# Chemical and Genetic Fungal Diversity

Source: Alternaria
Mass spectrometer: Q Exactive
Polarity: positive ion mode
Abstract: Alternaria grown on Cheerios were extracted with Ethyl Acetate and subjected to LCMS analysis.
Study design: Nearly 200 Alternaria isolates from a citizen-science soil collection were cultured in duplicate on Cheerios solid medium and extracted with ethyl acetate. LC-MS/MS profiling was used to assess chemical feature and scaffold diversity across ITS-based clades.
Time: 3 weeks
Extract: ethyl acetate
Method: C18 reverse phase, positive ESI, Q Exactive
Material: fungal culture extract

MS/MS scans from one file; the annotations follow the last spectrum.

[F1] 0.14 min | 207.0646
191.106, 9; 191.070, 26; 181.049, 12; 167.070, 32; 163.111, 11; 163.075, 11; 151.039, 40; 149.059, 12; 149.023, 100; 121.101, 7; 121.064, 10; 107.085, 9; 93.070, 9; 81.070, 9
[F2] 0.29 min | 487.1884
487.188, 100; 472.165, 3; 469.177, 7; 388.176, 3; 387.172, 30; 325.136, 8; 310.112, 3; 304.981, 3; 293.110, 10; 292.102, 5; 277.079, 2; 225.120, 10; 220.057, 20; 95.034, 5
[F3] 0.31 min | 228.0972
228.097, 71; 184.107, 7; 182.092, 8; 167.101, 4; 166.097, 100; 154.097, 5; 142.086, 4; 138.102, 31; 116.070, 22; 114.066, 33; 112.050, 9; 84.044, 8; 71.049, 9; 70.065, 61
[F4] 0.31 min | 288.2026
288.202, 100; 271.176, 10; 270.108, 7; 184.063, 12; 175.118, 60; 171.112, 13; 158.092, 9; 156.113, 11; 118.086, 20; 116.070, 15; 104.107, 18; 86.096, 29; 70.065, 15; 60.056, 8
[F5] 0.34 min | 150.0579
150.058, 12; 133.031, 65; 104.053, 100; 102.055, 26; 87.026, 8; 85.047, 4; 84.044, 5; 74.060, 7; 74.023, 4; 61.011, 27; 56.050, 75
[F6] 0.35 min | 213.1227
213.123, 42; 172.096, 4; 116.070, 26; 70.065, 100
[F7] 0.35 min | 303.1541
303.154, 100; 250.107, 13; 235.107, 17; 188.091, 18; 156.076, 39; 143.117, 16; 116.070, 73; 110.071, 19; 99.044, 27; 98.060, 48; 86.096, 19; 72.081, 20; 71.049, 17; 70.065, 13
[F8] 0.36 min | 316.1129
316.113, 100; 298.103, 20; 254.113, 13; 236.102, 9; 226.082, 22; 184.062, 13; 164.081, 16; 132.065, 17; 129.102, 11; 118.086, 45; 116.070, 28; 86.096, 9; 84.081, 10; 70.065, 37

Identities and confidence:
F1 (207.0646): Assigned ions: 181.049 C9H9O4+, 163.075 C10H11O2+, 151.039 C8H7O3+, 149.059 C9H9O2+, 149.023 C8H5O3+, 121.064 C8H9O+. Composition C11H11O4+; not identified further. Confidence 0.98.
Chance of each structure for C11H10O4 [M+H]+: 2-prop-2-enoxycarbonylbenzoic acid, C=CCOC(=O)c1ccccc1C(=O)O, p=21%; 4,5-dihydro-3H-2,6-benzodioxonine-1,7-dione, O=C1OCCCOC(=O)c2ccccc21, p=7%; none of these, p=72%
F2 (487.1884): Fragment formulas: 387.172 C15H28N2NaO8+, 293.110 C12H18N2NaO5+, 225.120 C9H18N2NaO3+, 220.057 C9H11NNaO4+. Likely formula C19H32N2O11 ([M+Na]+, ion C19H32N2NaO11+). Confidence 0.95.
F3 (228.0972): Likely formula C9H13N3O4 ([M+H]+, ion C9H14N3O4+).
F4 (288.2026): Likely formula C12H25N5O3 ([M+H]+, ion C12H26N5O3+).
Chance of each structure for C12H25N5O3 [M+H]+: LR dipeptide, CC(C)CC(N)C(=O)NC(CCCN=C(N)N)C(=O)O, p=21%; isoleucylarginine, CCC(C)C(N)C(=O)NC(CCCN=C(N)N)C(=O)O, p=16%; none of these, p=63%
F5 (150.0579): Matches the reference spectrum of Methionine. Formula C5H11NO2S, ion [M+H]+, structure CSCCC(N)C(=O)O.
F6 (213.1227): Fragments: 116.070 C5H10NO2+, 70.065 C4H8N+. Composition C10H17N2O3+; not identified further. Confidence 1.00.
F7 (303.1541): Peaks explained: 188.091 C8H14NO4+, 116.070 C5H10NO2+, 99.044 C5H7O2+, 98.060 C5H8NO+, 86.096 C5H12N+, 72.081 C4H10N+. Composition C13H23N2O6+; not identified further. Confidence 0.97.
F8 (316.1129): Assigned ions: 298.103 C12H16N3O6+, 226.082 C9H12N3O4+, 132.065 C5H10NO3+, 118.086 C5H12NO2+, 116.070 C5H10NO2+, 70.065 C4H8N+. Tentative composition C12H18N3O7+. Confidence 0.78.
